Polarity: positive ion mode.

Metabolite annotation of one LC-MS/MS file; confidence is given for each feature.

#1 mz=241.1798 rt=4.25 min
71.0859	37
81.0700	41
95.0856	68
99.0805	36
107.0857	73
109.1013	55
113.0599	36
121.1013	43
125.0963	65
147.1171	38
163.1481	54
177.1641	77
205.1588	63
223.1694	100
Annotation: Ion C14H25O3+, likely [M+H]+ of C14H24O3; structure open.
Annotated peaks: 71.0859 C5H11+; 81.0700 C6H9+; 95.0856 C7H11+; 99.0805 C6H11O+; 107.0857 C8H11+; 109.1013 C8H13+; 113.0599 C6H9O2+; 121.1013 C9H13+; 125.0963 C8H13O+; 147.1171 C11H15+ loss of C3H10O3; 163.1481 C12H19+ loss of C2H6O3; 177.1641 C13H21+ loss of CH2O2 + H2O; 205.1588 C14H21O+ loss of 2 H2O; 223.1694 C14H23O2+ loss of H2O

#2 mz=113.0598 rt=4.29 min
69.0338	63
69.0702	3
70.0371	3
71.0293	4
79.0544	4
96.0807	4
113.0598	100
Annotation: Ion formula C6H9O2+; adduct and structure open.
Annotated peaks: 69.0338 C4H5O+ loss of C2H4O; 69.0702 C5H9+ loss of CO2; 113.0598 C6H9O2+ (precursor)
Structure candidates for C6H10O3 [M+H-H2O]+, most likely first: (Hydroxyethyl)methacrylate, C=C(C)C(=O)OCCO: 38%; other: 62%

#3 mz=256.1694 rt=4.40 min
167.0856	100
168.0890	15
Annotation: Ion formula C17H22NO+; adduct and structure open. Likely class: Benzene and substituted derivatives.
Annotated peaks: 167.0856 C13H11+ loss of C4H11NO

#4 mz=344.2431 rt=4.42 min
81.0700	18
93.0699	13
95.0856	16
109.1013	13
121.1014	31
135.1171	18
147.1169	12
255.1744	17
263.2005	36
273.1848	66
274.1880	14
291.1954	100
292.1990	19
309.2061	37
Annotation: Ion C18H34NO5+, likely [M+NH4]+ of C18H30O5; structure open.
Annotated peaks: 81.0700 C6H9+; 93.0699 C7H9+; 95.0856 C7H11+; 109.1013 C8H13+; 121.1014 C9H13+; 135.1171 C10H15+; 147.1169 C11H15+; 255.1744 C18H23O+ loss of H11NO4; 263.2005 C17H27O2+ loss of CH7NO3; 273.1848 C18H25O2+ loss of H9NO3; 291.1954 C18H27O3+ loss of 2 H2O + NH3; 309.2061 C18H29O4+ loss of H2O + NH3

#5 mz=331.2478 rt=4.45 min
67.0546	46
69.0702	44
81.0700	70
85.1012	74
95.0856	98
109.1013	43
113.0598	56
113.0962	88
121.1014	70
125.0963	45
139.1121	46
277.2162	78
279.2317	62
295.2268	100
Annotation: Level 3: related to FA 18:1;O2, with +O (+15.9949 Da). Likely C18H34O5, observed as [M+H]+. The scaffold is a hypothesis.
Annotated peaks: 67.0546 C5H7+; 69.0702 C5H9+; 81.0700 C6H9+; 85.1012 C6H13+; 95.0856 C7H11+; 109.1013 C8H13+; 113.0962 C7H13O+; 121.1014 C9H13+; 125.0963 C8H13O+; 139.1121 C9H15O+; 277.2162 C18H29O2+ loss of 3 H2O; 295.2268 C18H31O3+ loss of 2 H2O

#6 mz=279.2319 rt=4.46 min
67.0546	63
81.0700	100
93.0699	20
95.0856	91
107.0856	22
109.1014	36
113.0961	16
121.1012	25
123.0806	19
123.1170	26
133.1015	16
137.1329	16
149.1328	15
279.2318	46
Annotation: Ion formula C18H31O2+; adduct and structure open. Likely class: Fatty Acyls.
Annotated peaks: 67.0546 C5H7+; 81.0700 C6H9+; 93.0699 C7H9+; 95.0856 C7H11+; 107.0856 C8H11+; 109.1014 C8H13+; 113.0961 C7H13O+; 121.1012 C9H13+; 123.0806 C8H11O+; 123.1170 C9H15+; 133.1015 C10H13+; 137.1329 C10H17+; 149.1328 C11H17+; 279.2318 C18H31O2+ (precursor)

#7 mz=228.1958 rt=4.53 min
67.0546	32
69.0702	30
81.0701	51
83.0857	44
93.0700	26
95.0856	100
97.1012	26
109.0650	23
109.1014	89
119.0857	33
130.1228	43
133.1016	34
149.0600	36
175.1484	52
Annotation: Ion formula C13H26NO2+; adduct and structure open. Likely class: Fatty Acyls.
Annotated peaks: 67.0546 C5H7+; 69.0702 C5H9+; 81.0701 C6H9+; 83.0857 C6H11+; 93.0700 C7H9+; 95.0856 C7H11+; 97.1012 C7H13+; 109.0650 C7H9O+; 109.1014 C8H13+; 119.0857 C9H11+; 130.1228 C7H16NO+ loss of C6H10O; 133.1016 C10H13+ loss of C3H13NO2; 175.1484 C13H19+ loss of 2 H2O + NH3

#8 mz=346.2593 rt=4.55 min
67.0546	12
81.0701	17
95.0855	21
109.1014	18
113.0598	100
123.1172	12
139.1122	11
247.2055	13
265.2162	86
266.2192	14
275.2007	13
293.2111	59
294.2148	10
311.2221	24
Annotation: Ion C18H36NO5+, likely [M+NH4]+ of C18H32O5; structure open.
Annotated peaks: 67.0546 C5H7+; 81.0701 C6H9+; 95.0855 C7H11+; 109.1014 C8H13+; 113.0598 C6H9O2+; 123.1172 C9H15+; 139.1122 C9H15O+; 247.2055 C17H27O+ loss of CH9NO4; 265.2162 C17H29O2+ loss of CH7NO3; 275.2007 C18H27O2+ loss of H9NO3; 293.2111 C18H29O3+ loss of 2 H2O + NH3; 311.2221 C18H31O4+ loss of H2O + NH3

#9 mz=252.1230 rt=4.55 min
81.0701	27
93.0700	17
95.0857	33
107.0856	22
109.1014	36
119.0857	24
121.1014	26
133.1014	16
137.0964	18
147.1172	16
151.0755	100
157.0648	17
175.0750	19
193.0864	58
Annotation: Ion C13H18NO4+, likely [M+NH4]+ of C13H14O4; structure open.
Annotated peaks: 81.0701 C6H9+; 93.0700 C7H9+; 95.0857 C7H11+; 107.0856 C8H11+; 109.1014 C8H13+; 119.0857 C9H11+; 121.1014 C9H13+; 133.1014 C10H13+; 137.0964 C9H13O+; 147.1172 C11H15+; 151.0755 C9H11O2+; 157.0648 C11H9O+ loss of C2H9NO3; 175.0750 C11H11O2+ loss of C2H7NO2; 193.0864 C11H13O3+ loss of C2H5NO

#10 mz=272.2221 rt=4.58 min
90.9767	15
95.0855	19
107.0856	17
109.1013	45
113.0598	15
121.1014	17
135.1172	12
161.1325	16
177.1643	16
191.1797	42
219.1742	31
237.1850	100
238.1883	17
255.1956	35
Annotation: Ion C15H30NO3+, likely [M+NH4]+ of C15H26O3; structure open.
Annotated peaks: 95.0855 C7H11+; 107.0856 C8H11+; 109.1013 C8H13+; 113.0598 C6H9O2+; 121.1014 C9H13+; 135.1172 C10H15+; 161.1325 C12H17+; 177.1643 C13H21+ loss of C2H9NO3; 191.1797 C14H23+ loss of CH7NO3; 219.1742 C15H23O+ loss of 2 H2O + NH3; 237.1850 C15H25O2+ loss of H2O + NH3; 255.1956 C15H27O3+ loss of NH3

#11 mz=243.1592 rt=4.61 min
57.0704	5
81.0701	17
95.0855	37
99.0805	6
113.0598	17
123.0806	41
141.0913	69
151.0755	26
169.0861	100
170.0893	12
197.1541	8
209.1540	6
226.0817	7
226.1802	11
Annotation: Ion C13H23O4+, likely [M+H]+ of C13H22O4; structure open.
Annotated peaks: 57.0704 C4H9+; 81.0701 C6H9+; 95.0855 C7H11+; 99.0805 C6H11O+; 113.0598 C6H9O2+; 123.0806 C8H11O+; 141.0913 C8H13O2+; 169.0861 C9H13O3+ loss of C4H10O; 197.1541 C12H21O2+ loss of CH2O2

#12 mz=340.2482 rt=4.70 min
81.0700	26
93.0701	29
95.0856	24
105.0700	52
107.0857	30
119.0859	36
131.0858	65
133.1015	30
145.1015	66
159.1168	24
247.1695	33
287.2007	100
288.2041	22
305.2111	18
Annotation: Ion C19H34NO4+, likely [M+NH4]+ of C19H30O4; structure open.
Annotated peaks: 81.0700 C6H9+; 93.0701 C7H9+; 95.0856 C7H11+; 105.0700 C8H9+; 107.0857 C8H11+; 119.0859 C9H11+; 131.0858 C10H11+; 133.1015 C10H13+; 145.1015 C11H13+; 159.1168 C12H15+; 247.1695 C16H23O2+ loss of C3H11NO2; 287.2007 C19H27O2+ loss of 2 H2O + NH3; 305.2111 C19H29O3+ loss of H2O + NH3
